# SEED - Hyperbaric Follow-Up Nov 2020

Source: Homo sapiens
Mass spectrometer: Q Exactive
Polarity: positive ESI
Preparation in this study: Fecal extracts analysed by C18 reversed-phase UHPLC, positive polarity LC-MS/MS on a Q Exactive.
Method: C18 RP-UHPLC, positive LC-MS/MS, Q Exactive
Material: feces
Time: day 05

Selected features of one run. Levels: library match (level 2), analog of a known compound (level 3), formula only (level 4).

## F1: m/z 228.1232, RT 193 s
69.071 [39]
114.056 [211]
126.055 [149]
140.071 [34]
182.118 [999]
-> Ion C11H18NO4+, likely [M+H]+ of C11H17NO4; structure open. Estimated probability 0.98.
Possible structures for C11H17NO4 [M+H]+ (probability): 2-(2,6-dioxopiperidin-1-yl)-4-methylpentanoic acid, CC(C)CC(C(=O)O)N1C(=O)CCCC1=O: 0.15 | 2-(2,6-dioxopiperidin-1-yl)-3-methylpentanoic acid, CCC(C)C(C(=O)O)N1C(=O)CCCC1=O: 0.14 | 2-(2,6-dioxopiperidin-1-yl)hexanoic acid, CCCCC(C(=O)O)N1C(=O)CCCC1=O: 0.08 | other: 0.63
Peak formulas, by exact mass: 114.056 = C5H8NO2+ | 126.055 = C6H8NO2+ | 182.118 = C10H16NO2+ (CH2O2 lost)

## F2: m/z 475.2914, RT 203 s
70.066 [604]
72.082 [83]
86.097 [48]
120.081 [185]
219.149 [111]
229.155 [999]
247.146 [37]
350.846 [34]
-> Ion C25H39N4O5+, likely [M+H]+ of C25H38N4O5; structure open. Likely class: Polypeptides. Estimated probability 0.99.
Possible structures for C25H38N4O5 [M+H]+ (probability): CCC(C)C(NC(=O)C1CCCN1C(=O)C(Cc1ccccc1)NC(=O)C(N)C(C)C)C(=O)O (in silico): 0.08 | CC(C)CC(NC(=O)C1CCCN1C(=O)C(Cc1ccccc1)NC(=O)C(N)C(C)C)C(=O)O (in silico): 0.07 | other: 0.85
Peak formulas, by exact mass: 70.066 = C4H8N+ | 72.082 = C4H10N+ | 86.097 = C5H12N+ | 120.081 = C8H10N+ | 219.149 = C13H19N2O+ | 229.155 = C11H21N2O3+

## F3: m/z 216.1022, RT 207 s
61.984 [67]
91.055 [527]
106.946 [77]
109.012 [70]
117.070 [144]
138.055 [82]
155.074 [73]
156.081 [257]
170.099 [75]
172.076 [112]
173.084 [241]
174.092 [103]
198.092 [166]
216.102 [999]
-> Ion formula C13H14NO2+; adduct and structure open. Estimated probability 0.99.
Peak formulas, by exact mass: 91.055 = C7H7+ | 117.070 = C9H9+ (C4H5NO2 lost) | 138.055 = C7H8NO2+ (C6H6 lost) | 155.074 = C11H9N+• | 156.081 = C11H10N+ (C2H4O2 lost) | 172.076 = C11H10NO+ (C2H4O lost) | 173.084 = C11H11NO+• | 174.092 = C11H12NO+ (C2H2O lost) | 198.092 = C13H12NO+ (H2O lost) | 216.102 = C13H14NO2+ (precursor)

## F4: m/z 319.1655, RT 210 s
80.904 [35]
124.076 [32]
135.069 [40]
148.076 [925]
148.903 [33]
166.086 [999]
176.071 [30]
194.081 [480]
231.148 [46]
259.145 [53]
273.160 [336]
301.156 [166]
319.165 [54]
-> Ion C17H23N2O4+, likely [M+H]+ of C17H22N2O4; structure open. Estimated probability 0.95.
Peak formulas, by exact mass: 148.076 = C9H10NO+ | 166.086 = C9H12NO2+ | 194.081 = C10H12NO3+ | 259.145 = C15H19N2O2+ (C2H4O2 lost) | 273.160 = C16H21N2O2+ (CH2O2 lost) | 301.156 = C17H21N2O3+ (H2O lost) | 319.165 = C17H23N2O4+ (precursor)

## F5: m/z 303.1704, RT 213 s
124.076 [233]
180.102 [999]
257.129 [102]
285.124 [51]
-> Ion formula probably C17H23N2O3+. Estimated probability 0.53.
Peak formulas, by exact mass: 124.076 = C7H10NO+ | 180.102 = C10H14NO2+ | 257.129 = C15H17N2O2+ (C2H6O lost)

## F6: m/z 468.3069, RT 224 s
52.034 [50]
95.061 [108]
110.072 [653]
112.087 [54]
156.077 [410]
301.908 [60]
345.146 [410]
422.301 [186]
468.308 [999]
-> Ion C24H42N3O6+, likely [M+H]+ of C24H41N3O6; structure open. Estimated probability 0.91.
Peak formulas, by exact mass: 95.061 = C5H7N2+ | 110.072 = C5H8N3+ | 112.087 = C5H10N3+ | 156.077 = C6H10N3O2+ | 422.301 = C23H40N3O4+ (CH2O2 lost) | 468.308 = C24H42N3O6+ (precursor)

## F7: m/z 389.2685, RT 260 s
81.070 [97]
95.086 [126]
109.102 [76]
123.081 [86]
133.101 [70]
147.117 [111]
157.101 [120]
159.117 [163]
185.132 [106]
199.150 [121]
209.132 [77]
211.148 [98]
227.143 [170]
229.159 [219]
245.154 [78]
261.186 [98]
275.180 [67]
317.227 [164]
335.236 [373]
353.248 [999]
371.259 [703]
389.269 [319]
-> Ion formula C24H37O4+; adduct and structure open. Estimated probability 1.00.
Possible structures (probability): 9(11),(5beta)-Cholenic acid-3alpha-ol-12-one, CC(CCC(=O)O)C1CCC2C3CCC4CC(O)CCC4(C)C3=CC(=O)C12C as [M+H]+: 0.06 | 3beta,7alpha,12alpha-Trihydroxychol-5-en-24-oic Acid, CC(CCC(=O)O)C1CCC2C3C(O)C=C4CC(O)CCC4(C)C3CC(O)C12C as [M+H-H2O]+: 0.05 | other: 0.89
Peak formulas, by exact mass: 81.070 = C6H9+ | 95.086 = C7H11+ | 109.102 = C8H13+ | 123.081 = C8H11O+ | 133.101 = C10H13+ | 147.117 = C11H15+ | 157.101 = C12H13+ | 159.117 = C12H15+ | 185.132 = C14H17+ | 199.150 = C15H19+ | 209.132 = C16H17+ | 211.148 = C16H19+ | 227.143 = C16H19O+ | 229.159 = C16H21O+ | 245.154 = C16H21O2+ | 261.186 = C17H25O2+ | 275.180 = C21H23+ | 317.227 = C24H29+ (H8O4 lost) | 353.248 = C24H33O2+ (2 H2O lost) | 371.259 = C24H35O3+ (H2O lost) | 389.269 = C24H37O4+ (precursor)

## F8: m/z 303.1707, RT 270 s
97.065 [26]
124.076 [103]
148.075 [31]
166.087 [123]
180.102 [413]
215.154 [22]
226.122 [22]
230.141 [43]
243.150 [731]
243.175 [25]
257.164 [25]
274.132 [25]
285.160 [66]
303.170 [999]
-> Ion C17H23N2O3+, likely [M+H]+ of C17H22N2O3; structure open. Likely class: Tetrapyrroles and derivatives. Estimated probability 0.89.
Possible structures for C17H22N2O3 [M+H]+ (probability): CCC1=C(C)C(=O)NC1=Cc1[nH]c(C)c(CCC(=O)O)c1C: 0.17 | CCC1=C(C)C(=O)NC1=Cc1[nH]c(C)c(CC(=O)OC)c1C: 0.04 | C=CC1=C(C)C(Cc2[nH]cc(CCC(=O)OC)c2C)NC1=O: 0.04 | other: 0.75
Peak formulas, by exact mass: 124.076 = C7H10NO+ | 148.075 = C9H10NO+ | 166.087 = C9H12NO2+ | 180.102 = C10H14NO2+ | 243.150 = C15H19N2O+ (C2H4O2 lost) | 285.160 = C17H21N2O2+ (H2O lost) | 303.170 = C17H23N2O3+ (precursor)

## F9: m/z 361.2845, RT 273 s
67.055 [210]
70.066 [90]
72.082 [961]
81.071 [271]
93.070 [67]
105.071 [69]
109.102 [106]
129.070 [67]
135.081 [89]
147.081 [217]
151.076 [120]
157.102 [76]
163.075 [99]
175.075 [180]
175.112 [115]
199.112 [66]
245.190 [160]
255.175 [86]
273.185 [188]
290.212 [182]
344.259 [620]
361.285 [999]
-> Ion formula C22H37N2O2+; adduct and structure open. Estimated probability 0.99.
Peak formulas, by exact mass: 67.055 = C5H7+ | 70.066 = C4H8N+ | 72.082 = C4H10N+ | 81.071 = C6H9+ | 93.070 = C7H9+ | 105.071 = C8H9+ | 109.102 = C8H13+ | 129.070 = C10H9+ | 135.081 = C9H11O+ | 147.081 = C10H11O+ | 151.076 = C9H11O2+ | 157.102 = C12H13+ | 163.075 = C10H11O2+ | 175.075 = C11H11O2+ | 175.112 = C12H15O+ | 245.190 = C17H25O+ | 273.185 = C18H25O2+ (C4H12N2 lost) | 290.212 = C18H28NO2+ (C4H9N lost) | 344.259 = C22H34NO2+ (NH3 lost) | 361.285 = C22H37N2O2+ (precursor)

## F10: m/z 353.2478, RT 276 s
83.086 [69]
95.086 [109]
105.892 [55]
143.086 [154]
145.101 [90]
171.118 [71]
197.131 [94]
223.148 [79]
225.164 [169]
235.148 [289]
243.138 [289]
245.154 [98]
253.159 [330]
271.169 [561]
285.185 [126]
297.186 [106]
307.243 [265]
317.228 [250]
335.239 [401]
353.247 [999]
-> Ion formula C24H33O2+; adduct and structure open. Estimated probability 1.00.
Peak formulas, by exact mass: 83.086 = C6H11+ | 95.086 = C7H11+ | 143.086 = C11H11+ | 145.101 = C11H13+ | 171.118 = C13H15+ | 223.148 = C17H19+ | 225.164 = C17H21+ | 235.148 = C18H19+ | 243.138 = C16H19O2+ | 245.154 = C16H21O2+ | 253.159 = C18H21O+ | 271.169 = C18H23O2+ (C6H10 lost) | 285.185 = C19H25O2+ (C5H8 lost) | 297.186 = C20H25O2+ (C4H8 lost) | 307.243 = C23H31+ (CH2O2 lost) | 317.228 = C24H29+ (2 H2O lost) | 353.247 = C24H33O2+ (precursor)

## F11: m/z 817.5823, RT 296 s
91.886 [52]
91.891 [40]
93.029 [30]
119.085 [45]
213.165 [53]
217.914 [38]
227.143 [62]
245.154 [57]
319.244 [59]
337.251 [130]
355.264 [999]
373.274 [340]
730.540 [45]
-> Ion formula C48H81O10+; adduct and structure open. Estimated probability 1.00.
Possible structures for C24H40O5 [2M+H]+ (probability): cholic acid, CC(CCC(=O)O)C1CCC2C3C(O)CC4CC(O)CCC4(C)C3CC(O)C12C: 0.30 | other: 0.70
Peak formulas, by exact mass: 119.085 = C9H11+ | 213.165 = C16H21+ | 227.143 = C16H19O+ | 245.154 = C16H21O2+ | 355.264 = C24H35O2+ | 373.274 = C24H37O3+

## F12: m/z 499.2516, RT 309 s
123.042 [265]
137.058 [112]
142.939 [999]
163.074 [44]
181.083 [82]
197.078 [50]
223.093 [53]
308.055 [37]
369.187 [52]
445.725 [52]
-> No annotation.

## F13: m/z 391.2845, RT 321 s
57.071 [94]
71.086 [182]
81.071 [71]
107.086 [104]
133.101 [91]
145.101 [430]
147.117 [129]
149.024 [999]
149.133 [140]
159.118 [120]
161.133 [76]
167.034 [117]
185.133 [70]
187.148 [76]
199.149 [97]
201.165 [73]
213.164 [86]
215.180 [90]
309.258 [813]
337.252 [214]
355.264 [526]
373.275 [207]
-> Level 3: C24H38O4 | [M+H]+ | 12-Ketolithocholic acid or isomer | CC(CCC(=O)O)C1CCC2C3CCC4CC(O)CCC4(C)C3CC(=O)C12C.
Peak formulas, by exact mass: 81.071 = C6H9+ | 107.086 = C8H11+ | 133.101 = C10H13+ | 145.101 = C11H13+ | 147.117 = C11H15+ | 149.024 = C8H5O3+ | 149.133 = C11H17+ | 159.118 = C12H15+ | 161.133 = C12H17+ | 167.034 = C8H7O4+ | 199.149 = C15H19+ | 201.165 = C15H21+ | 213.164 = C16H21+ | 215.180 = C16H23+ | 309.258 = C23H33+ (CH6O4 lost) | 355.264 = C24H35O2+ (2 H2O lost) | 373.275 = C24H37O3+ (H2O lost)

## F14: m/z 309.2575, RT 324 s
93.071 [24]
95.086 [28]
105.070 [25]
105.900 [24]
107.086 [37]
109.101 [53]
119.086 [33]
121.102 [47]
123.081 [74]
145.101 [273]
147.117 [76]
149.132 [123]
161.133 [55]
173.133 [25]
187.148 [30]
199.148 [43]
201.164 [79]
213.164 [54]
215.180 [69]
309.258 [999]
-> Ion formula C23H33+; adduct and structure open. May be an in-source fragment. Estimated probability 0.92.
Peak formulas, by exact mass: 93.071 = C7H9+ | 95.086 = C7H11+ | 105.070 = C8H9+ | 107.086 = C8H11+ | 109.101 = C8H13+ | 119.086 = C9H11+ | 121.102 = C9H13+ | 145.101 = C11H13+ | 147.117 = C11H15+ | 149.132 = C11H17+ | 161.133 = C12H17+ | 173.133 = C13H17+ | 187.148 = C14H19+ | 199.148 = C15H19+ | 201.164 = C15H21+ | 213.164 = C16H21+ (C7H12 lost) | 215.180 = C16H23+ (C7H10 lost) | 309.258 = C23H33+ (precursor)

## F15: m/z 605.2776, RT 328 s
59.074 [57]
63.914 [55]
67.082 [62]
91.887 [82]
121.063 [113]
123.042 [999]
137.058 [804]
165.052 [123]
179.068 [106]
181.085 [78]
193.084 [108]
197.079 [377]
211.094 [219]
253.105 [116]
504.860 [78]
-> No confident match or formula.

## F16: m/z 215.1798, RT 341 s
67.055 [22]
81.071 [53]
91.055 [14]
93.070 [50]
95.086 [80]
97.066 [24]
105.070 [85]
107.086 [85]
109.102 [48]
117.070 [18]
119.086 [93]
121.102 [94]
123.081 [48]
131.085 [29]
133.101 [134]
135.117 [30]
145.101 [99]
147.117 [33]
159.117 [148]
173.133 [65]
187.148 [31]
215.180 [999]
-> Ion formula C16H23+; adduct and structure open. Estimated probability 1.00.
Peak formulas, by exact mass: 67.055 = C5H7+ | 81.071 = C6H9+ | 91.055 = C7H7+ | 93.070 = C7H9+ | 95.086 = C7H11+ | 105.070 = C8H9+ | 107.086 = C8H11+ | 109.102 = C8H13+ | 117.070 = C9H9+ (C7H14 lost) | 119.086 = C9H11+ (C7H12 lost) | 121.102 = C9H13+ (C7H10 lost) | 131.085 = C10H11+ (C6H12 lost) | 133.101 = C10H13+ (C6H10 lost) | 135.117 = C10H15+ (C6H8 lost) | 145.101 = C11H13+ (C5H10 lost) | 147.117 = C11H15+ (C5H8 lost) | 159.117 = C12H15+ (C4H8 lost) | 173.133 = C13H17+ (C3H6 lost) | 187.148 = C14H19+ (C2H4 lost) | 215.180 = C16H23+ (precursor)

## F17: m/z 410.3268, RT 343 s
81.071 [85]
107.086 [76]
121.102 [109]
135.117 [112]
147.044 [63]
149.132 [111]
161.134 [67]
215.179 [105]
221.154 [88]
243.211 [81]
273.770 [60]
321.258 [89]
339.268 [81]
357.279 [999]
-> [M+NH4]+ of C24H40O4: ChenoDeoxyCholic acid, CC(CCC(=O)O)C1CCC2C3C(O)CC4CC(O)CCC4(C)C3CCC12C, or an isomer much like it. Likely class: Steroids and steroid derivatives. Estimated probability 0.91.
Possible structures for C24H40O4 [M+NH4]+ (probability): Deoxycholic acid, CC(CCC(=O)O)C1CCC2C3CCC4CC(O)CCC4(C)C3CC(O)C12C: 0.30 | ChenoDeoxyCholic acid, CC(CCC(=O)O)C1CCC2C3C(O)CC4CC(O)CCC4(C)C3CCC12C: 0.11 | Hyodeoxycholic acid, CC(CCC(=O)O)C1CCC2C3CC(O)C4CC(O)CCC4(C)C3CCC12C: 0.09 | 11beta,12beta-Dihydroxy-5beta-cholan-24-oic Acid, CC(CCC(=O)O)C1CCC2C3CCC4CCCCC4(C)C3C(O)C(O)C12C: 0.05 | CC(CCC(=O)O)C1CCC2C3CCC4CC(O)CCC4(C)C3C(O)CC12C: 0.05 | other: 0.40
Peak formulas, by exact mass: 81.071 = C6H9+ | 107.086 = C8H11+ | 121.102 = C9H13+ | 135.117 = C10H15+ | 147.044 = C9H7O2+ | 149.132 = C11H17+ | 215.179 = C16H23+ | 221.154 = C14H21O2+ | 321.258 = C24H33+ (H11NO4 lost) | 357.279 = C24H37O2+ (2 H2O + NH3 lost)

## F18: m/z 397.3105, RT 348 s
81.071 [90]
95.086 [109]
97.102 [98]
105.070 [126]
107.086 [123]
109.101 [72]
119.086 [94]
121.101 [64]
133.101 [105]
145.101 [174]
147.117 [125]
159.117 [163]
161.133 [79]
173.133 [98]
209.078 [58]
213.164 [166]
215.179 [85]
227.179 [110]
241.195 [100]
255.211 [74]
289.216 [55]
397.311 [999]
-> Ion formula C27H41O2+; adduct and structure open. Estimated probability 0.99.
Peak formulas, by exact mass: 81.071 = C6H9+ | 95.086 = C7H11+ | 97.102 = C7H13+ | 105.070 = C8H9+ | 107.086 = C8H11+ | 109.101 = C8H13+ | 119.086 = C9H11+ | 121.101 = C9H13+ | 133.101 = C10H13+ | 145.101 = C11H13+ | 147.117 = C11H15+ | 159.117 = C12H15+ | 161.133 = C12H17+ | 173.133 = C13H17+ | 213.164 = C16H21+ | 215.179 = C16H23+ | 227.179 = C17H23+ | 241.195 = C18H25+ | 255.211 = C19H27+ | 397.311 = C27H41O2+ (precursor)

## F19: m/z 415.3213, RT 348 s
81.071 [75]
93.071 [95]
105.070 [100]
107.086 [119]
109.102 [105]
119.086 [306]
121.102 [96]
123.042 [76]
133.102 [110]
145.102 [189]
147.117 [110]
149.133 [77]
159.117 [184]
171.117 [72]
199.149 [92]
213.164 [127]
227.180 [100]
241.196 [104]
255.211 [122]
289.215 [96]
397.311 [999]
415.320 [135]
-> Ion formula C27H43O3+; adduct and structure open. Estimated probability 1.00.
Peak formulas, by exact mass: 81.071 = C6H9+ | 93.071 = C7H9+ | 105.070 = C8H9+ | 107.086 = C8H11+ | 109.102 = C8H13+ | 119.086 = C9H11+ | 121.102 = C9H13+ | 133.102 = C10H13+ | 145.102 = C11H13+ | 147.117 = C11H15+ | 149.133 = C11H17+ | 159.117 = C12H15+ | 171.117 = C13H15+ | 199.149 = C15H19+ | 213.164 = C16H21+ | 227.180 = C17H23+ | 241.196 = C18H25+ | 255.211 = C19H27+ | 397.311 = C27H41O2+ (H2O lost) | 415.320 = C27H43O3+ (precursor)

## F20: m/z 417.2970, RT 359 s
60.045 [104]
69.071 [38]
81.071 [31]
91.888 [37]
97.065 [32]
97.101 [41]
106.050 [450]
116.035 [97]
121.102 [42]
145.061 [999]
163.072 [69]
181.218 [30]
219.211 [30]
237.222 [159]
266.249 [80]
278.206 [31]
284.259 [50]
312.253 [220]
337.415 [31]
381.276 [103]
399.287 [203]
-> Ion C21H41N2O6+, likely [M+H]+ of C21H40N2O6; structure open. Likely class: Carboxylic acids and derivatives. Estimated probability 0.97.
Possible structures for C21H40N2O6 [M+H]+ (probability): CCCCCCCCCCCCCC(O)CC(=O)NCC(=O)NC(CO)C(=O)O (in silico): 0.15 | CC(C)CCCCCCCCCCC(O)CC(=O)NCC(=O)NC(CO)C(=O)O (in silico): 0.06 | other: 0.79
Peak formulas, by exact mass: 60.045 = C2H6NO+ | 97.101 = C7H13+ | 106.050 = C3H8NO3+ | 116.035 = C4H6NO3+ | 121.102 = C9H13+ | 145.061 = C5H9N2O3+ | 163.072 = C5H11N2O4+ | 237.222 = C16H29O+ | 266.249 = C17H32NO+ | 284.259 = C17H34NO2+ | 381.276 = C21H37N2O4+ (2 H2O lost) | 399.287 = C21H39N2O5+ (H2O lost)

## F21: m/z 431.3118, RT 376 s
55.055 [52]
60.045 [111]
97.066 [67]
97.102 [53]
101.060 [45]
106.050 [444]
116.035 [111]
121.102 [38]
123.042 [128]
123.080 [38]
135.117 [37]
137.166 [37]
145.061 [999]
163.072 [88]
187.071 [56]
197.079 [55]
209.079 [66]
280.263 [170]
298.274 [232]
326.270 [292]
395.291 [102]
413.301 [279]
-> Ion C22H43N2O6+, likely [M+H]+ of C22H42N2O6; structure open. Estimated probability 0.97.
Possible structures for C22H42N2O6 [M+H]+ (probability): N-3-hydroxy-13-methyl-hexadecanoyl glycyl-serine, CC(C)CCCCCCCCCCCC(O)CC(=O)NCC(=O)NC(CO)C(=O)O: 0.30 | CCCCCCCCCCCCCCC(O)CC(=O)NCC(=O)NC(CO)C(=O)O (in silico): 0.03 | CCCC(C)CCCCCCCCCC(O)CC(=O)NCC(=O)NC(CO)C(=O)O: 0.03 | other: 0.64
Peak formulas, by exact mass: 55.055 = C4H7+ | 60.045 = C2H6NO+ | 97.066 = C6H9O+ | 97.102 = C7H13+ | 101.060 = C5H9O2+ | 106.050 = C3H8NO3+ | 116.035 = C4H6NO3+ | 145.061 = C5H9N2O3+ | 163.072 = C5H11N2O4+ | 187.071 = C7H11N2O4+ | 298.274 = C18H36NO2+ | 326.270 = C19H36NO3+ | 395.291 = C22H39N2O4+ (2 H2O lost) | 413.301 = C22H41N2O5+ (H2O lost)

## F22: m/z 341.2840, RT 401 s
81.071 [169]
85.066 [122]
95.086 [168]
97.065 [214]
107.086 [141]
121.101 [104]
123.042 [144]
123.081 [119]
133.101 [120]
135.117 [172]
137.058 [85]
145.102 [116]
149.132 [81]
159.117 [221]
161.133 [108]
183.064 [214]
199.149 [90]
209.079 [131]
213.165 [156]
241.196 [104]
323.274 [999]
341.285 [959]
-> Ion formula C24H37O+; adduct and structure open. Estimated probability 1.00.
Peak formulas, by exact mass: 81.071 = C6H9+ | 85.066 = C5H9O+ | 95.086 = C7H11+ | 97.065 = C6H9O+ | 107.086 = C8H11+ | 121.101 = C9H13+ | 123.081 = C8H11O+ | 133.101 = C10H13+ | 135.117 = C10H15+ | 145.102 = C11H13+ | 149.132 = C11H17+ | 159.117 = C12H15+ | 161.133 = C12H17+ | 199.149 = C15H19+ | 213.165 = C16H21+ | 241.196 = C18H25+ | 323.274 = C24H35+ (H2O lost) | 341.285 = C24H37O+ (precursor)

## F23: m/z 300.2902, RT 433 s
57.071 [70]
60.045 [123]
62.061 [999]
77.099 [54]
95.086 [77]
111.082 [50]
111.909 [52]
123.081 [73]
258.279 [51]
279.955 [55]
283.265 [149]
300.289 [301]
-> [M+H]+ of NAE 16:0, C18H37NO2 (rule-based lipid annotation).
Peak formulas, by exact mass: 57.071 = C4H9+ | 60.045 = C2H6NO+ | 62.061 = C2H8NO+ | 95.086 = C7H11+ | 123.081 = C8H11O+ | 258.279 = C16H36NO+ (C2H2O lost) | 283.265 = C18H35O2+ (NH3 lost) | 300.289 = C18H38NO2+ (precursor)

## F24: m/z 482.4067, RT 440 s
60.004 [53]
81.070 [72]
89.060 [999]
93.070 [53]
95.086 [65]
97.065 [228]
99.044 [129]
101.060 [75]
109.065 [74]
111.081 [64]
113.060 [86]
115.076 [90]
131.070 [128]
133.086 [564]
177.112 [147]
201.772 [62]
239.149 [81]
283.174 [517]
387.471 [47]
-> Ion C25H56NO7+, likely [M+NH4]+ of C25H52O7; structure open. Likely class: Organooxygen compounds. Estimated probability 0.94.
Possible structures for C25H52O7 [M+NH4]+ (probability): CCCCCCCCCCCCCOCCOCCOCCOCCOCCOCCO: 0.50 | other: 0.50
Peak formulas, by exact mass: 81.070 = C6H9+ | 93.070 = C7H9+ | 95.086 = C7H11+ | 97.065 = C6H9O+ | 99.044 = C5H7O2+ | 101.060 = C5H9O2+ | 109.065 = C7H9O+ | 111.081 = C7H11O+ | 113.060 = C6H9O2+ | 115.076 = C6H11O2+ | 131.070 = C6H11O3+ | 239.149 = C10H23O6+

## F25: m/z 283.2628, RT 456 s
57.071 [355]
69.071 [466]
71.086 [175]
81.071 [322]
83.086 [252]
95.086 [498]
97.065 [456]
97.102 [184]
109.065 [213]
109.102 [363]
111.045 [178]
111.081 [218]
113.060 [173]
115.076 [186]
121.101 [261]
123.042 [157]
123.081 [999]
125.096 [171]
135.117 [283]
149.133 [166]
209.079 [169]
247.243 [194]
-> Ion C18H35O2+, likely [M+H]+ of C18H34O2; structure open. Estimated probability 0.94.
Peak formulas, by exact mass: 57.071 = C4H9+ | 69.071 = C5H9+ | 71.086 = C5H11+ | 81.071 = C6H9+ | 83.086 = C6H11+ | 95.086 = C7H11+ | 97.065 = C6H9O+ | 97.102 = C7H13+ | 109.065 = C7H9O+ | 109.102 = C8H13+ | 111.081 = C7H11O+ | 113.060 = C6H9O2+ | 115.076 = C6H11O2+ | 121.101 = C9H13+ | 123.081 = C8H11O+ | 125.096 = C8H13O+ | 135.117 = C10H15+ | 149.133 = C11H17+ | 247.243 = C18H31+ (2 H2O lost)
